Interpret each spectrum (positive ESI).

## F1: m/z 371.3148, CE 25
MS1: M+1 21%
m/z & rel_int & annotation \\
129.055 & 100 & C6H9O3+ \\
147.065 & 75 & C6H11O4+ \\
111.044 & 57 & C6H7O2+ \\
130.058 & 42 &  \\
101.060 & 39 & C5H9O2+ \\
148.068 & 31 &  \\
112.047 & 24 &  \\
71.086 & 14 & C5H11+ \\
102.063 & 12 &  \\
149.070 & 6 &  \\
260.194 & 5 &  \\
83.049 & 5 & C5H7O+ \\
72.089 & 5 &  \\
Best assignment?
[M+H]+ of C22H42O4. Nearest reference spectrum Di(2-ethylhexyl) adipate, CCCCC(CC)COC(=O)CCCCC(=O)OCC(CC)CCCC; the fit is partial, so an isomer is as likely. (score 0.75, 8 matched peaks). It comes off at 1.6 min.

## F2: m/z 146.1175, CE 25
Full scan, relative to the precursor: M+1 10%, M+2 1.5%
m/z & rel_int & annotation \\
146.117 & 100 & precursor \\
84.081 & 88 & C5H10N+ \\
87.044 & 67 & C4H7O2+ \\
130.086 & 32 & C6H12NO2+ \\
128.019 & 26 &  \\
60.081 & 24 & C3H10N+ \\
105.003 & 13 &  \\
100.024 & 9 &  \\
118.035 & 8 &  \\
129.020 & 7 &  \\
88.047 & 6 &  \\
114.971 & 5 &  \\
106.004 & 4 &  \\
123.014 & 4 &  \\
Which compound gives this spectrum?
The ion is C7H16NO2+. Estimated probability 1.00. It comes off at 1.6 min.
Chance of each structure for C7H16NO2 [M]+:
- 15% Acetylcholine, CC(=O)OCC[N+](C)(C)C
- 6% 1-acetyloxyethyl(trimethyl)azanium, CC(=O)OC(C)[N+](C)(C)C
- 5% Deoxycarnitine, C[N+](C)(C)CCCC(=O)O
- 74% other

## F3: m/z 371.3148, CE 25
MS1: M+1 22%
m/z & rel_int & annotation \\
129.054 & 100 & C6H9O3+ \\
147.065 & 75 & C6H11O4+ \\
111.044 & 62 & C6H7O2+ \\
101.060 & 40 & C5H9O2+ \\
130.058 & 14 &  \\
71.086 & 13 & C5H11+ \\
148.068 & 11 &  \\
112.047 & 9 &  \\
102.063 & 4 &  \\
What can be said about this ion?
C22H42O4, seen as [M+H]+. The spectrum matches Di(2-ethylhexyl) adipate, CCCCC(CC)COC(=O)CCCCC(=O)OCC(CC)CCCC (MSI level 2). Isomers are not excluded. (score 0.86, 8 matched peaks). It comes off at 1.7 min.

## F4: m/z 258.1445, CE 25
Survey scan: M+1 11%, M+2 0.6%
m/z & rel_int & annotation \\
258.145 & 100 & precursor \\
129.102 & 94 & C6H13N2O+ \\
84.081 & 59 & C5H10N+ \\
130.086 & 35 & C6H12NO2+ \\
84.045 & 23 & C4H6NO+ \\
147.113 & 19 & C6H15N2O2+ \\
130.106 & 15 &  \\
129.055 & 14 & C6H9O3+ \\
240.134 & 14 & C11H18N3O3+ \\
111.044 & 13 & C6H7O2+ \\
157.097 & 13 & C7H13N2O2+ \\
101.060 & 12 & C5H9O2+ \\
147.065 & 9 & C6H11O4+ \\
222.124 & 7 & C11H16N3O2+ \\
Identity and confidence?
The ion is C11H20N3O4+. Estimated probability 1.00. It comes off at 1.8 min.

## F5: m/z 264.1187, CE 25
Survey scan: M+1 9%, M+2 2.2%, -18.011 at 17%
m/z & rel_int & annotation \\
132.077 & 100 & C4H10N3O2+ \\
264.119 & 47 & precursor \\
90.055 & 14 & C3H8NO2+ \\
133.080 & 11 &  \\
Which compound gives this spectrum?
Ion C9H18N3O6+, likely [M+H]+ of C9H17N3O6; structure open. Estimated probability 0.92. It comes off at 1.8 min.
Chance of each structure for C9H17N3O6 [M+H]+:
- 50% Creatine riboside, CN(CC(=O)O)C(N)=NC1OC(CO)C(O)C1O
- 3% CN(CC(=O)OC1OCC(O)C(O)C1O)C(=N)N (in silico)
- 47% other

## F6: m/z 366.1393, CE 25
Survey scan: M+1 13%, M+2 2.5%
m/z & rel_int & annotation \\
138.055 & 100 & C7H8NO2+ \\
204.087 & 63 & C8H14NO5+ \\
186.076 & 36 & C8H12NO4+ \\
168.066 & 36 & C8H10NO3+ \\
126.055 & 27 & C6H8NO2+ \\
366.140 & 25 & precursor \\
144.065 & 16 & C6H10NO3+ \\
202.078 & 9 &  \\
139.058 & 5 &  \\
84.045 & 4 & C4H6NO+ \\
Which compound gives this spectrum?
The ion is C14H24NO10+. Estimated probability 1.00. It comes off at 1.9 min.

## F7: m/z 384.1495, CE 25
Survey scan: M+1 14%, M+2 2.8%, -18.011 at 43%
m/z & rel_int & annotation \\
204.087 & 100 & C8H14NO5+ \\
138.055 & 53 & C7H8NO2+ \\
126.055 & 36 & C6H8NO2+ \\
186.076 & 28 & C8H12NO4+ \\
168.065 & 27 & C8H10NO3+ \\
222.097 & 13 & C8H16NO6+ \\
366.140 & 11 & C14H24NO10+ \\
144.065 & 9 & C6H10NO3+ \\
205.090 & 7 &  \\
203.053 & 6 &  \\
Which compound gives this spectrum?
[M+H]+ of C14H25NO11: Gal.beta.1-4GlcNAc, CC(=O)NC1C(O)OC(CO)C(OC2OC(CO)C(O)C(O)C2O)C1O, or an isomer much like it. Class: Organooxygen compounds. Estimated probability 0.99. It comes off at 1.9 min.
Chance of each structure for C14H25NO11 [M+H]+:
- 27% Gal.beta.1-4GlcNAc, CC(=O)NC1C(O)OC(CO)C(OC2OC(CO)C(O)C(O)C2O)C1O
- 14% Glycan Lacto-N-biose, CC(=O)NC1C(O)OC(CO)C(O)C1OC1OC(CO)C(O)C(O)C1O
- 7% beta-Galp-(1->6)-GlcNAcp, CC(=O)NC1C(O)OC(COC2OC(CO)C(O)C(O)C2O)C(O)C1O
- 3% beta-GalpNAc-(1->2)-Galp, CC(=O)NC1C(OC2C(O)OC(CO)C(O)C2O)OC(CO)C(O)C1O
- 49% other

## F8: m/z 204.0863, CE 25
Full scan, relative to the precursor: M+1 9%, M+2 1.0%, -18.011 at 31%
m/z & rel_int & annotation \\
138.055 & 100 & C7H8NO2+ \\
126.055 & 30 & C6H8NO2+ \\
144.065 & 28 & C6H10NO3+ \\
139.058 & 16 &  \\
96.044 & 12 & C5H6NO+ \\
168.066 & 11 & C8H10NO3+ \\
84.044 & 11 & C4H6NO+ \\
98.060 & 9 & C5H8NO+ \\
186.076 & 7 & C8H12NO4+ \\
204.087 & 5 & precursor \\
109.028 & 5 & C6H5O2+ \\
Annotation?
The ion is C8H14NO5+. Estimated probability 1.00. It comes off at 2.0 min.

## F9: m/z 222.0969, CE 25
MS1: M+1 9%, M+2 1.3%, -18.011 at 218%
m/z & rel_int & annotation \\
138.055 & 100 & C7H8NO2+ \\
126.055 & 45 & C6H8NO2+ \\
144.065 & 31 & C6H10NO3+ \\
168.065 & 20 & C8H10NO3+ \\
139.058 & 18 &  \\
84.044 & 18 & C4H6NO+ \\
204.087 & 18 & C8H14NO5+ \\
186.076 & 14 & C8H12NO4+ \\
96.044 & 8 & C5H6NO+ \\
98.060 & 8 & C5H8NO+ \\
127.058 & 7 &  \\
145.069 & 4 &  \\
169.069 & 4 &  \\
205.090 & 4 &  \\
What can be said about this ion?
Neutral formula C8H15NO6 ([M+H]+); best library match N-acetylglucosamine, SMILES C(O)C1OC(O)C(NC(C)=O)C(O)C1O. The spectrum does not separate it from N-Acetyl-D-Mannosamine (CC(=O)NC(C=O)C(O)C(O)C(O)CO). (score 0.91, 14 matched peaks). It comes off at 2.0 min.

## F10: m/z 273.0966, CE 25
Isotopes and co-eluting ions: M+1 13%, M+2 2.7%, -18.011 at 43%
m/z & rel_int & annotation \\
83.049 & 100 & C5H7O+ \\
111.044 & 54 & C6H7O2+ \\
202.078 & 32 &  \\
121.028 & 24 & C7H5O2+ \\
127.039 & 22 & C6H7O3+ \\
197.044 & 18 & C9H9O5+ \\
255.174 & 18 &  \\
85.028 & 17 & C4H5O2+ \\
167.034 & 12 & C8H7O4+ \\
255.087 & 11 & C12H15O6+ \\
99.044 & 11 & C5H7O2+ \\
269.106 & 11 &  \\
183.185 & 10 &  \\
76.976 & 10 &  \\
Which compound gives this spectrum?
The ion is C12H17O7+. Estimated probability 0.91. It comes off at 2.0 min.

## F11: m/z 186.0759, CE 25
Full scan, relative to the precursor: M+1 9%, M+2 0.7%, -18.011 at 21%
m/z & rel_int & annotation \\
138.055 & 100 & C7H8NO2+ \\
144.065 & 41 & C6H10NO3+ \\
126.055 & 28 & C6H8NO2+ \\
186.076 & 21 & precursor \\
96.044 & 17 & C5H6NO+ \\
139.058 & 16 &  \\
168.066 & 14 & C8H10NO3+ \\
98.060 & 13 & C5H8NO+ \\
97.029 & 6 & C5H5O2+ \\
84.045 & 6 & C4H6NO+ \\
109.029 & 6 & C6H5O2+ \\
116.071 & 6 & C5H10NO2+ \\
145.069 & 5 &  \\
127.039 & 5 & C6H7O3+ \\
Best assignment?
The ion is C8H12NO4+. May be an in-source fragment. Estimated probability 1.00. It comes off at 2.0 min.

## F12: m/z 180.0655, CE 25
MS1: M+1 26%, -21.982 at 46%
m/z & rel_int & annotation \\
108.044 & 100 & C6H6NO+ \\
152.071 & 72 & C8H10NO2+ \\
180.065 & 38 & precursor \\
134.060 & 36 & C8H8NO+ \\
106.065 & 23 & C7H8N+ \\
137.082 & 20 &  \\
80.050 & 7 & C5H6N+ \\
75.044 & 7 & C3H7O2+ \\
79.054 & 7 & C6H7+ \\
162.091 & 7 &  \\
94.065 & 6 & C6H8N+ \\
95.060 & 5 &  \\
167.055 & 5 &  \\
150.934 & 4 &  \\
Best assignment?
The ion is C9H10NO3+. Estimated probability 1.00. It comes off at 2.1 min.
Chance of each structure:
- 13% 2-[2-formyl-5-(hydroxymethyl)pyrrol-1-yl]propanoic acid, CC(C(=O)O)n1c(C=O)ccc1CO as [M+H-H2O]+ (in silico)
- 11% CC1C(=O)OCc2ccc(C=O)n21 as [M+H]+
- 76% other

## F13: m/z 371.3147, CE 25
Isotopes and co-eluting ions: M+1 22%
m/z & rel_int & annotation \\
129.054 & 100 & C6H9O3+ \\
147.065 & 65 & C6H11O4+ \\
111.044 & 59 & C6H7O2+ \\
101.060 & 37 & C5H9O2+ \\
130.058 & 14 &  \\
71.086 & 12 & C5H11+ \\
148.068 & 10 &  \\
112.047 & 8 &  \\
Which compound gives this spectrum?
Level 2: Di(2-ethylhexyl) adipate | C22H42O4 | [M+H]+ | CCCCC(CC)COC(=O)CCCCC(=O)OCC(CC)CCCC Regioisomers cannot be ruled out by MS2. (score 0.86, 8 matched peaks). It comes off at 2.1 min.

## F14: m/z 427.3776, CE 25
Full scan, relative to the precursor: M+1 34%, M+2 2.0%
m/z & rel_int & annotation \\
129.055 & 100 & C6H9O3+ \\
269.211 & 62 & C16H29O3+ \\
147.065 & 60 & C6H11O4+ \\
85.101 & 58 & C6H13+ \\
111.044 & 57 & C6H7O2+ \\
167.055 & 47 &  \\
101.060 & 39 & C5H9O2+ \\
71.086 & 37 & C5H11+ \\
287.222 & 18 & C16H31O4+ \\
202.078 & 13 &  \\
75.044 & 13 & C3H7O2+ \\
168.055 & 11 &  \\
427.379 & 7 & precursor \\
337.098 & 7 &  \\
Identity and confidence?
Ion C26H51O4+, likely [M+H]+ of C26H50O4; structure open. Estimated probability 0.98. It comes off at 2.3 min.
Chance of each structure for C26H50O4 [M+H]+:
- 21% bis(8-methylnonyl) hexanedioate, CC(C)CCCCCCCOC(=O)CCCCC(=O)OCCCCCCCC(C)C
- 5% didecyl hexanedioate, CCCCCCCCCCOC(=O)CCCCC(=O)OCCCCCCCCCC
- 4% CC(C)CCCC(C)CCOC(=O)CCCCC(=O)OCCC(C)CCCC(C)C (in silico)
- 4% bis(5-methyl-2-propan-2-ylhexyl) hexanedioate, CC(C)CCC(COC(=O)CCCCC(=O)OCC(CCC(C)C)C(C)C)C(C)C
- 4% bis(2-ethyloctyl) hexanedioate, CCCCCCC(CC)COC(=O)CCCCC(=O)OCC(CC)CCCCCC
- 62% other

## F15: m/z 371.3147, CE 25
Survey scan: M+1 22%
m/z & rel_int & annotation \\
129.054 & 100 & C6H9O3+ \\
147.065 & 77 & C6H11O4+ \\
111.044 & 61 & C6H7O2+ \\
101.060 & 40 & C5H9O2+ \\
130.058 & 14 &  \\
71.086 & 13 & C5H11+ \\
148.068 & 12 &  \\
112.047 & 8 &  \\
102.063 & 4 &  \\
259.190 & 4 & C14H27O4+ (*OC(=O)CCCCC(=O)OCC(CC)CCCC) \\
Best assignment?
Neutral formula C22H42O4 ([M+H]+); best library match Di(2-ethylhexyl) adipate, SMILES CCCCC(CC)COC(=O)CCCCC(=O)OCC(CC)CCCC. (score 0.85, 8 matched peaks). It comes off at 2.3 min.

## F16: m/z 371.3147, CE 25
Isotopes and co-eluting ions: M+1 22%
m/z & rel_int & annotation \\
129.054 & 100 & C6H9O3+ \\
147.065 & 73 & C6H11O4+ \\
111.044 & 63 & C6H7O2+ \\
130.058 & 40 &  \\
101.060 & 39 & C5H9O2+ \\
148.068 & 32 &  \\
112.047 & 24 &  \\
71.086 & 15 & C5H11+ \\
102.063 & 14 &  \\
149.070 & 6 &  \\
72.089 & 4 &  \\
260.194 & 4 &  \\
What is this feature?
[M+H]+ of C22H42O4. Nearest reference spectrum Di(2-ethylhexyl) adipate, CCCCC(CC)COC(=O)CCCCC(=O)OCC(CC)CCCC; the fit is partial, so an isomer is as likely. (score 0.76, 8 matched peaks). It comes off at 2.3 min.

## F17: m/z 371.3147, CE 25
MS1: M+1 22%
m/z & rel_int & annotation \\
129.055 & 100 & C6H9O3+ \\
147.065 & 84 & C6H11O4+ \\
111.044 & 57 & C6H7O2+ \\
130.058 & 43 &  \\
101.060 & 43 & C5H9O2+ \\
148.068 & 36 &  \\
112.047 & 23 &  \\
102.063 & 14 &  \\
71.086 & 14 & C5H11+ \\
149.070 & 6 &  \\
72.089 & 6 &  \\
Best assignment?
[M+H]+ of C22H42O4. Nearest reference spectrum Di(2-ethylhexyl) adipate, CCCCC(CC)COC(=O)CCCCC(=O)OCC(CC)CCCC; the fit is partial, so an isomer is as likely. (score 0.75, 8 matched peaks). It comes off at 2.4 min.

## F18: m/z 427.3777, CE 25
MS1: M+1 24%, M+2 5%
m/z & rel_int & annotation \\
129.055 & 100 & C6H9O3+ \\
147.065 & 69 & C6H11O4+ \\
269.211 & 66 & C16H29O3+ \\
167.055 & 65 &  \\
111.044 & 58 & C6H7O2+ \\
85.101 & 55 & C6H13+ \\
71.086 & 44 & C5H11+ \\
274.092 & 36 &  \\
101.060 & 35 & C5H9O2+ \\
287.222 & 15 & C16H31O4+ \\
168.055 & 13 &  \\
202.078 & 13 &  \\
292.103 & 12 &  \\
310.113 & 10 &  \\
Which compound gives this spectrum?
Ion C26H51O4+, likely [M+H]+ of C26H50O4; structure open. Estimated probability 0.98. It comes off at 2.5 min.
Chance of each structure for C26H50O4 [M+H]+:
- 21% bis(8-methylnonyl) hexanedioate, CC(C)CCCCCCCOC(=O)CCCCC(=O)OCCCCCCCC(C)C
- 5% didecyl hexanedioate, CCCCCCCCCCOC(=O)CCCCC(=O)OCCCCCCCCCC
- 4% CC(C)CCCC(C)CCOC(=O)CCCCC(=O)OCCC(C)CCCC(C)C (in silico)
- 4% bis(5-methyl-2-propan-2-ylhexyl) hexanedioate, CC(C)CCC(COC(=O)CCCCC(=O)OCC(CCC(C)C)C(C)C)C(C)C
- 4% bis(2-ethyloctyl) hexanedioate, CCCCCCC(CC)COC(=O)CCCCC(=O)OCC(CC)CCCCCC
- 62% other

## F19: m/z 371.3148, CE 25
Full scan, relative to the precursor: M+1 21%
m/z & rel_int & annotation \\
129.054 & 100 & C6H9O3+ \\
147.065 & 70 & C6H11O4+ \\
111.044 & 59 & C6H7O2+ \\
101.060 & 35 & C5H9O2+ \\
71.086 & 11 & C5H11+ \\
259.190 & 5 & C14H27O4+ (*OC(=O)CCCCC(=O)OCC(CC)CCCC) \\
130.058 & 4 &  \\
Which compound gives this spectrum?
Neutral formula C22H42O4 ([M+H]+); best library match Di(2-ethylhexyl) adipate, SMILES CCCCC(CC)COC(=O)CCCCC(=O)OCC(CC)CCCC. It comes off at 2.5 min.

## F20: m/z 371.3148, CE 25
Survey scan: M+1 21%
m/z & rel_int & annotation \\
129.054 & 100 & C6H9O3+ \\
147.065 & 65 & C6H11O4+ \\
111.044 & 60 & C6H7O2+ \\
101.060 & 36 & C5H9O2+ \\
130.058 & 14 &  \\
71.086 & 12 & C5H11+ \\
148.068 & 10 &  \\
112.047 & 8 &  \\
259.191 & 4 & C14H27O4+ (*OC(=O)CCCCC(=O)OCC(CC)CCCC) \\
What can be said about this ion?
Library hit: Di(2-ethylhexyl) adipate; C22H42O4; [M+H]+; CCCCC(CC)COC(=O)CCCCC(=O)OCC(CC)CCCC. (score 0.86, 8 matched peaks). It comes off at 2.5 min.

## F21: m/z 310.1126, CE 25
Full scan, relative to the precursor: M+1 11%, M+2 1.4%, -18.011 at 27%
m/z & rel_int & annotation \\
274.092 & 100 & C11H16NO7+ \\
121.028 & 63 & C7H5O2+ \\
167.034 & 50 & C8H7O4+ \\
197.044 & 40 & C9H9O5+ \\
275.095 & 37 &  \\
292.103 & 27 & C11H18NO8+ \\
112.039 & 19 & C5H6NO2+ \\
179.034 & 19 & C9H7O4+ \\
196.061 & 19 & C9H10NO4+ \\
232.082 & 18 & C9H14NO6+ \\
130.050 & 17 & C5H8NO3+ \\
151.039 & 17 & C8H7O3+ \\
172.060 & 17 & C7H10NO4+ \\
214.071 & 16 & C9H12NO5+ \\
Best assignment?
The ion is C11H20NO9+. Class: Organooxygen compounds. Estimated probability 1.00. It comes off at 2.5 min.

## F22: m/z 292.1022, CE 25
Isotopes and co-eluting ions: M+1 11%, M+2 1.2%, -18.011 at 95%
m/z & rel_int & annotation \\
121.028 & 100 & C7H5O2+ \\
274.092 & 70 & C11H16NO7+ \\
167.034 & 57 & C8H7O4+ \\
197.044 & 47 & C9H9O5+ \\
292.102 & 42 & precursor \\
275.095 & 27 &  \\
179.034 & 26 & C9H7O4+ \\
151.039 & 25 & C8H7O3+ \\
232.082 & 25 & C9H14NO6+ \\
196.060 & 24 & C9H10NO4+ \\
214.071 & 22 & C9H12NO5+ \\
103.039 & 18 & C4H7O3+ \\
150.055 & 17 & C8H8NO2+ \\
60.045 & 17 & C2H6NO+ \\
What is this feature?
The ion is C11H18NO8+. Estimated probability 1.00. It comes off at 2.5 min.

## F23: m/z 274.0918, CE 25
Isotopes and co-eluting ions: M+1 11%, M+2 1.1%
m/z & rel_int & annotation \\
121.028 & 100 & C7H5O2+ \\
167.034 & 55 & C8H7O4+ \\
197.044 & 39 & C9H9O5+ \\
274.092 & 35 & precursor \\
151.039 & 24 & C8H7O3+ \\
179.034 & 20 & C9H7O4+ \\
196.060 & 17 & C9H10NO4+ \\
122.032 & 16 &  \\
150.055 & 16 & C8H8NO2+ \\
214.071 & 12 & C9H12NO5+ \\
172.061 & 12 & C7H10NO4+ \\
168.037 & 12 &  \\
198.048 & 11 &  \\
178.050 & 11 & C9H8NO3+ \\
Which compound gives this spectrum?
The ion is C11H16NO7+. Estimated probability 1.00. It comes off at 2.5 min.

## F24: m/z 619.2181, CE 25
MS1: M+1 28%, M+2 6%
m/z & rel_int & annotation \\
274.092 & 100 & C11H16NO7+ \\
310.113 & 54 & C11H20NO9+ \\
292.103 & 51 & C11H18NO8+ \\
275.095 & 23 &  \\
167.034 & 14 & C8H7O4+ \\
311.117 & 12 &  \\
293.106 & 11 &  \\
197.044 & 10 & C9H9O5+ \\
256.082 & 7 & C11H14NO6+ \\
232.081 & 6 & C9H14NO6+ \\
179.034 & 6 & C9H7O4+ \\
121.028 & 5 & C7H5O2+ \\
196.061 & 5 & C9H10NO4+ \\
215.055 & 5 & C9H11O6+ \\
Annotation?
The ion is C22H39N2O18+. Estimated probability 0.97. It comes off at 2.5 min.

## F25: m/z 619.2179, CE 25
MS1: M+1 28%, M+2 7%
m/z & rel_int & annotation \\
274.092 & 100 & C11H16NO7+ \\
275.096 & 80 &  \\
311.117 & 47 & C21H15N2O+ \\
292.103 & 46 & C11H18NO8+ \\
310.114 & 43 & C11H20NO9+ \\
293.106 & 31 & C21H13N2+ \\
276.098 & 25 &  \\
167.034 & 19 & C8H7O4+ \\
202.078 & 18 &  \\
312.119 & 11 &  \\
294.107 & 11 &  \\
197.045 & 10 & C9H9O5+ \\
150.937 & 7 &  \\
168.038 & 7 &  \\
Identity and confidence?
The ion is C22H39N2O18+. Class: Organooxygen compounds. This ion alone may not settle the call. Estimated probability 0.98. It comes off at 2.5 min.

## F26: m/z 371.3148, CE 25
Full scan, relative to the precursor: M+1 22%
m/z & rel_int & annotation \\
129.055 & 100 & C6H9O3+ \\
147.065 & 70 & C6H11O4+ \\
111.044 & 60 & C6H7O2+ \\
101.060 & 33 & C5H9O2+ \\
71.086 & 12 & C5H11+ \\
259.190 & 5 & C14H27O4+ (*OC(=O)CCCCC(=O)OCC(CC)CCCC) \\
What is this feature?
Level 2: Di(2-ethylhexyl) adipate | C22H42O4 | [M+H]+ | C(CC)CC(CC)COC(=O)CCCCC(=O)OCC(CC)CCCC. It comes off at 2.7 min.

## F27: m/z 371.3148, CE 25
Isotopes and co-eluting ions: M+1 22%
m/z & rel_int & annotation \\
129.055 & 100 & C6H9O3+ \\
147.065 & 70 & C6H11O4+ \\
111.044 & 59 & C6H7O2+ \\
101.060 & 36 & C5H9O2+ \\
130.058 & 15 &  \\
71.086 & 12 & C5H11+ \\
148.068 & 10 &  \\
112.047 & 9 &  \\
259.190 & 4 & C14H27O4+ (*OC(=O)CCCCC(=O)OCC(CC)CCCC) \\
102.063 & 4 &  \\
Best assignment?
[M+H]+ of Di(2-ethylhexyl) adipate (C22H42O4); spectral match. CCCCC(CC)COC(=O)CCCCC(=O)OCC(CC)CCCC. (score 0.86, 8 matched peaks). It comes off at 2.7 min.

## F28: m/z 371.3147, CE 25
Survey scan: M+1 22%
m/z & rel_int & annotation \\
129.055 & 100 & C6H9O3+ \\
147.065 & 74 & C6H11O4+ \\
111.044 & 57 & C6H7O2+ \\
101.060 & 42 & C5H9O2+ \\
130.058 & 42 &  \\
148.068 & 35 &  \\
112.047 & 25 &  \\
71.086 & 15 & C5H11+ \\
102.063 & 13 &  \\
72.089 & 5 &  \\
149.070 & 5 &  \\
Annotation?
C22H42O4, [M+H]+: Di(2-ethylhexyl) adipate or an isomer (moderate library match). CCCCC(CC)COC(=O)CCCCC(=O)OCC(CC)CCCC. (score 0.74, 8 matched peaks). It comes off at 2.7 min.

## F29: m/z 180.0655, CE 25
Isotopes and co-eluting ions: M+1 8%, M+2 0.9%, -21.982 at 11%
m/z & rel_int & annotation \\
108.044 & 100 & C6H6NO+ \\
152.071 & 65 & C8H10NO2+ \\
134.060 & 36 & C8H8NO+ \\
180.065 & 33 & precursor \\
106.065 & 24 & C7H8N+ \\
80.050 & 8 & C5H6N+ \\
79.054 & 7 & C6H7+ \\
94.065 & 4 & C6H8N+ \\
Which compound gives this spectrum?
The ion is C9H10NO3+. Estimated probability 1.00. It comes off at 2.7 min.
Chance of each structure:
- 13% 2-[2-formyl-5-(hydroxymethyl)pyrrol-1-yl]propanoic acid, CC(C(=O)O)n1c(C=O)ccc1CO as [M+H-H2O]+ (in silico)
- 11% CC1C(=O)OCc2ccc(C=O)n21 as [M+H]+
- 76% other

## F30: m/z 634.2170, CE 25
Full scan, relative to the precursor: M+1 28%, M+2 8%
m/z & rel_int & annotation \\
274.092 & 100 & C11H16NO7+ \\
292.103 & 47 & C11H18NO8+ \\
275.095 & 22 &  \\
167.034 & 16 & C8H7O4+ \\
163.060 & 11 & C6H11O5+ \\
145.049 & 11 & C6H9O4+ \\
293.106 & 11 &  \\
197.044 & 10 & C9H9O5+ \\
127.039 & 7 & C6H7O3+ \\
121.028 & 7 & C7H5O2+ \\
256.082 & 7 & C11H14NO6+ \\
85.029 & 7 & C4H5O2+ \\
179.034 & 6 & C9H7O4+ \\
325.113 & 6 & C12H21O10+ \\
What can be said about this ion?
[M+H]+ of C23H39NO19: Glycan 3'-Sialyllactose, CC(=O)NC1C(O)CC(OC2C(O)C(CO)OC(OC3C(CO)OC(O)C(O)C3O)C2O)(C(=O)O)OC1C(O)C(O)CO, or an isomer much like it. Estimated probability 1.00. It comes off at 2.8 min.
Chance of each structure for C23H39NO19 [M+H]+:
- 15% Glycan 3'-Sialyllactose, CC(=O)NC1C(O)CC(OC2C(O)C(CO)OC(OC3C(CO)OC(O)C(O)C3O)C2O)(C(=O)O)OC1C(O)C(O)CO
- 7% 3'-Sialyllactose, CC(=O)NC1C(O)CC(OC2C(O)C(CO)OC(OC(C(O)CO)C(O)C(O)C=O)C2O)(C(=O)O)OC1C(O)C(O)CO
- 6% Glycan 6'-Sialyllactose, CC(=O)NC1C(O)CC(OCC2OC(OC3C(CO)OC(O)C(O)C3O)C(O)C(O)C2O)(C(=O)O)OC1C(O)C(O)CO
- 3% CC(=O)NC1C(O)CC(OC2C(O)C(CO)OC(OC3C(O)C(O)OC(CO)C3O)C2O)(C(=O)O)OC1C(O)C(O)CO
- 3% CC(=O)NC1C(O)CC(OCC2OC(OC(C(O)CO)C(O)C(O)C=O)C(O)C(O)C2O)(C(=O)O)OC1C(O)C(O)CO
- 66% other

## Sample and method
Organism: Homo sapiens
Instrument: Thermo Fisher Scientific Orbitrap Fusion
Study design: The study asks whether maternal vitamin D status relates to neuroactive metabolites in breast milk and in the stool of breastfed infants. Three mother-infant dyads with sufficient and three with deficient maternal serum vitamin D were compared by untargeted LC-MS/MS of milk and stool.
Clinical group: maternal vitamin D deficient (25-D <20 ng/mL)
Material: infant stool
Extract: methanol
This injection: sample source: Infant Stool MS Ionization; vitamin d status: Low
Title: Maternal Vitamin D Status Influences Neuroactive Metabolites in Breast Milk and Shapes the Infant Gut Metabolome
